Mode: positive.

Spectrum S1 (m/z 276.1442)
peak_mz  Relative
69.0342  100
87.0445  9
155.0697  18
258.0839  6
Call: C12H22NO6+; most likely C12H18O6 as [M+NH4]+. No structure assigned. RT 363 s.
Assigned peaks: 69.0342 = C4H5O+; 87.0445 = C4H7O2+; 155.0697 = C8H11O3+
Chance of each structure for C12H18O6 [M+NH4]+: 3,8,12-trimethyl-1,5,9-trioxacyclododecane-2,6,10-trione, CC1CC(=O)OCC(C)C(=O)OC(C)CC(=O)O1 0.10; C=C(C)C(=O)OCC(O)C(O)COC(=O)C(=C)C 0.08; 4,8,12-trimethyl-1,5,9-trioxacyclododecane-2,6,10-trione, CC1CC(=O)OC(C)CC(=O)OC(C)CC(=O)O1 0.08; CC=CC(=O)OCC(O)C(O)COC(=O)C=CC 0.07; 3-[3-[(Z)-but-2-enoyl]oxybutanoyloxy]butanoic acid, CC=CC(=O)OC(C)CC(=O)OC(C)CC(=O)O 0.05; none of these 0.62

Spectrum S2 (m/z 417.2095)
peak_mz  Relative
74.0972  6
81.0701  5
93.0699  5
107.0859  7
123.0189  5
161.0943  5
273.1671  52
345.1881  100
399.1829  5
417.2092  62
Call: C18H34NaO9+; most likely C18H34O9 as [M+Na]+. No structure assigned. RT 364 s.
Assigned peaks: 81.0701 = C6H9+; 93.0699 = C7H9+; 107.0859 = C8H11+; 161.0943 = C9H14NaO+; 273.1671 = C12H26NaO5+; 345.1881 = C15H30NaO7+ loss of C3H4O2; 417.2092 = C18H34NaO9+ precursor
Chance of each structure for C18H34O9 [M+Na]+: O=C(O)CCOCCCOCCCOCCCOCCCOCCC(=O)O (in silico) 0.15; C=CCOCCOCCOCCOCCOCCOCCOCCC(=O)O 0.08; none of these 0.77

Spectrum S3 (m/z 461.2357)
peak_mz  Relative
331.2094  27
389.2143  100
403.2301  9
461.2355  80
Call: C20H38NaO10+; most likely C20H38O10 as [M+Na]+. No structure assigned. RT 365 s.
Assigned peaks: 331.2094 = C15H32NaO6+; 389.2143 = C17H34NaO8+ loss of C3H4O2; 403.2301 = C18H36NaO8+ loss of C2H2O2; 461.2355 = C20H38NaO10+ precursor
Chance of each structure for C20H38O10 [M+Na]+: CC(COC(C)COC(C)COC(C)COC(C)COC(C)C(=O)O)OCC(=O)O (in silico) 0.12; C=CCOCCOCCOCCOCCOCCOCCOCCOCCC(=O)O 0.07; none of these 0.81

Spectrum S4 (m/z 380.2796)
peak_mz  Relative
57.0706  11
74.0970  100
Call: The ion is C22H38NO4+. RT 366 s.
Assigned peaks: 57.0706 = C4H9+; 74.0970 = C4H12N+

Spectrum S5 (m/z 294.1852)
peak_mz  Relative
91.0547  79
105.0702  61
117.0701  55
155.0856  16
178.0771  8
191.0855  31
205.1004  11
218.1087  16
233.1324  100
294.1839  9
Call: The ion is C20H24NO+. Class: Dibenzocycloheptenes. RT 368 s.
Assigned peaks: 91.0547 = C7H7+; 105.0702 = C8H9+; 117.0701 = C9H9+; 155.0856 = C12H11+; 191.0855 = C15H11+; 218.1087 = C17H14+•; 233.1324 = C18H17+ loss of C2H7NO; 294.1839 = C20H24NO+ precursor

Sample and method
Source given for the study: environmental samples
Acquired on: Q Exactive HF
Preparation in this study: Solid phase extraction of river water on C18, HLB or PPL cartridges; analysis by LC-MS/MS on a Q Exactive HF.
Extract: PPL solid phase extraction
Material: river water dissolved organic matter
Data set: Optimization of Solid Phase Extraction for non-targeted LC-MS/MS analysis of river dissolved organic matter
